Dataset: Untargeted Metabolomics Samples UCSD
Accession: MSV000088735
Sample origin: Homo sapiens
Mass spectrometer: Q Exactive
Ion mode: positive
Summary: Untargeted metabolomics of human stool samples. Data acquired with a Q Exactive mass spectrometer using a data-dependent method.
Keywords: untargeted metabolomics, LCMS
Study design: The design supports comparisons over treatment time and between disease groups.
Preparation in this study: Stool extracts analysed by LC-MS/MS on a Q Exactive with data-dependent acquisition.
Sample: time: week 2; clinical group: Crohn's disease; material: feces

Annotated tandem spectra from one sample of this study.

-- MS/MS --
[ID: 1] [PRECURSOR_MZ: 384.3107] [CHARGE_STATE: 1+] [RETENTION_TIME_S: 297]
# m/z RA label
60.0812 18 C3H10N+
69.0702 6 C5H9+
83.0856 5 C6H11+
84.0809 16 C5H10N+
85.0285 100 C4H5O2+
91.8915 6
97.0649 4 C6H9O+
97.1011 6 C7H13+
121.1012 4 C9H13+
129.1023 15
130.0864 9 C6H12NO2+
147.1128 6
325.2372 6 C19H33O4+
384.3105 49 C22H42NO4+ precursor
CAR 15:1, C22H41NO4, [M+H]+; acylcarnitine by its class-specific fragments.

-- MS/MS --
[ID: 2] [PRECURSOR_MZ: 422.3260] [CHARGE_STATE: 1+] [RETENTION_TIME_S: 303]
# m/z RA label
60.0812 20 C3H10N+
67.0546 13 C5H7+
81.0700 17 C6H9+
83.0858 5 C6H11+
85.0285 100 C4H5O2+
89.0598 5
90.9766 6
91.8910 5
95.0855 12 C7H11+
109.1012 8 C8H13+
123.1170 5 C9H15+
144.1021 7 C7H14NO2+
195.1236 6
422.3259 40 C25H44NO4+ precursor
Ion formula C25H44NO4+; adduct and structure open. Likely class: Fatty Acyls.

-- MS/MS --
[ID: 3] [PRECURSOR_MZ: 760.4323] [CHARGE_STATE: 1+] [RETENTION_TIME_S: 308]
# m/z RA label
57.0704 39 C4H9+
69.0338 36 C4H5O+
81.0336 32 C5H5O+
83.0856 31 C6H11+
85.0285 58 C4H5O2+
85.1012 30 C6H13+
95.0855 50 C7H11+
97.0285 54 C5H5O2+
109.0285 36 C6H5O2+
109.1013 31 C8H13+
127.0392 100 C6H7O3+
239.2369 58 C16H31O+
383.2790 58 C22H39O5+
401.2897 84 C22H41O6+
C34H66NO17+; most likely C34H62O17 as [M+NH4]+. No structure assigned.

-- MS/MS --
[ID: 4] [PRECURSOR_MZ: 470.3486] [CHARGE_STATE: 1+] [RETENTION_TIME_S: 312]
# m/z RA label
60.0811 8 C3H10N+
67.0545 13 C5H7+
69.0702 7 C5H9+
79.0544 9 C6H7+
81.0699 10 C6H9+
85.0284 100 C4H5O2+
91.0542 8 C7H7+
93.0698 10 C7H9+
95.0855 14 C7H11+
105.0700 9 C8H9+
107.0856 7 C8H11+
109.1013 7 C8H13+
117.0699 7 C9H9+
131.0857 8 C10H11+
[M+H]+ of CAR 19:2;O2, C26H47NO6 (rule-based lipid annotation). The places of the oxygens and of any double bond are not determined.

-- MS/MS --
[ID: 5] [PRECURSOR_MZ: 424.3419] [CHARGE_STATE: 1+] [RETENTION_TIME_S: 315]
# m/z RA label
55.0547 4 C4H7+
60.0812 15 C3H10N+
67.0545 3
69.0702 6 C5H9+
83.0856 5 C6H11+
85.0285 100 C4H5O2+
86.0318 3
90.9766 15
95.0854 4 C7H11+
97.1012 3
144.1019 4 C7H14NO2+
220.9343 8
288.9216 5
424.3419 37 C25H46NO4+ precursor
Ion formula C25H46NO4+; adduct and structure open. Likely class: Fatty Acyls.

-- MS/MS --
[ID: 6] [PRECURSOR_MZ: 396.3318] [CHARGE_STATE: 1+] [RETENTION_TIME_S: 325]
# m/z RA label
54.9962 6
57.0704 20 C4H9+
71.0859 18 C5H11+
75.8961 7
85.0286 9 C4H5O2+
85.1014 21 C6H13+
89.0597 100 C4H9O2+
90.9767 16
127.8858 7
133.0862 35 C6H13O3+
146.0708 7
239.1497 10 C10H23O6+
284.8951 8
379.3046 8 C20H43O6+
C20H46NO6+; most likely C20H42O6 as [M+NH4]+. No structure assigned.
Ranked candidates for C20H42O6 [M+NH4]+: 0.52 2-[2-[2-[2-(2-decoxyethoxy)ethoxy]ethoxy]ethoxy]ethanol, CCCCCCCCCCOCCOCCOCCOCCOCCO; 0.06 CCCCC(C)CCCCOCCOCCOCCOCCOCCO; 0.05 CCCCCCC(C)CCOCCOCCOCCOCCOCCO; 0.04 CC(C)CCCCCCCOCCOCCOCCOCCOCCO; 0.04 CCCCCC(C)CCCOCCOCCOCCOCCOCCO; 0.29 something else

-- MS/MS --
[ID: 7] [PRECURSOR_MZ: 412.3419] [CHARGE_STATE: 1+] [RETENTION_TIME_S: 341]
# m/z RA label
86.0965 100 C5H12N+
89.0597 11
90.9766 30
91.8900 6
91.8926 6
95.0855 7 C7H11+
109.1012 5 C8H13+
132.1021 81 C6H14NO2+
148.0603 6 C5H10NO4+
158.9639 9
186.0588 5
306.3012 6
315.9588 6
344.2258 5
Ion formula C24H46NO4+; adduct and structure open. Likely class: Carboxylic acids and derivatives.

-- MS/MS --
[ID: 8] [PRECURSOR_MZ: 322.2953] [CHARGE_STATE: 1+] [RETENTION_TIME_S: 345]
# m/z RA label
57.0703 33 C4H9+
62.0605 27
71.0858 28 C5H11+
85.1013 24 C6H13+
89.0597 100
90.9766 8
95.0854 6 C7H11+
107.0702 8 C4H11O3+
107.9668 11
133.0861 27
151.0966 58 C6H15O4+
299.0613 9
305.2682 10 C17H37O4+
306.2730 5
Ion formula C17H40NO4+; adduct and structure open. Likely class: Organooxygen compounds.

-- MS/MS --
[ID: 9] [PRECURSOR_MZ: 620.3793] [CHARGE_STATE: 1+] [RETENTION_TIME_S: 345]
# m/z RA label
81.0700 24 C6H9+
95.0855 26 C7H11+
109.1012 19 C8H13+
121.1013 8 C9H13+
135.1169 11 C10H15+
137.1328 11 C10H17+
141.0184 14 C6H5O4+
149.1326 11 C11H17+
151.0755 100 C9H11O2+
165.0911 14 C10H13O2+
191.1069 17 C12H15O2+
191.1796 24 C14H23+
205.1221 13 C13H17O2+
221.1170 30 C13H17O3+
C34H54NO9+; most likely C34H50O9 as [M+NH4]+. No structure assigned.

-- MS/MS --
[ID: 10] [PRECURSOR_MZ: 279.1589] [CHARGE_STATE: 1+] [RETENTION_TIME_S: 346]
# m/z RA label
57.0703 16 C4H9+
67.0546 5 C5H7+
69.0702 6 C5H9+
80.9480 7
81.0700 11 C6H9+
89.0597 3
90.9767 7
93.0699 3
95.0856 10 C7H11+
107.0703 4
109.1013 5 C8H13+
121.1014 5 C9H13+
149.0235 100 C8H5O3+
150.0267 9
Formula C16H22O4, ion [M+H]+. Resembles Dibutyl phthalate (CCCCOC(=O)c1ccccc1C(=O)OCCCC) but not peak for peak; possibly an isomer. Alternative with the same formula: Diisobutyl phthalate (CC(C)COC(=O)c1ccccc1C(=O)OCC(C)C). Class: Benzene and substituted derivatives.

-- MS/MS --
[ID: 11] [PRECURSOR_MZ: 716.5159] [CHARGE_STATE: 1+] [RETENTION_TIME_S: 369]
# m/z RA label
56.0306 6
57.0704 8 C4H9+
85.1013 6 C6H13+
87.0441 30 C4H7O2+
89.0597 60 C4H9O2+
103.0390 100 C4H7O3+
103.0754 7 C5H11O2+
133.0861 45 C6H13O3+
147.0655 15 C6H11O4+
177.1122 11 C8H17O4+
282.2794 7 C18H36NO+
306.2789 21 C20H36NO+
357.7246 6
620.7047 6
Ion formula C35H74NO13+; adduct and structure open. Likely class: Carboxylic acids and derivatives.

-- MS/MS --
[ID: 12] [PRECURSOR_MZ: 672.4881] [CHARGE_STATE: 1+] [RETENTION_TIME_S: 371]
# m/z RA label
59.0495 6 C3H7O+
84.9081 6
87.0441 21 C4H7O2+
89.0597 98 C4H9O2+
103.0390 100 C4H7O3+
104.0423 6
133.0861 35 C6H13O3+
147.0655 10 C6H11O4+
177.1123 7 C8H17O4+
355.8741 6
431.3937 7
460.9745 8
477.8088 7
481.9527 8
C33H70NO12+; most likely C33H66O12 as [M+NH4]+. No structure assigned. Likely class: Carboxylic acids and derivatives.
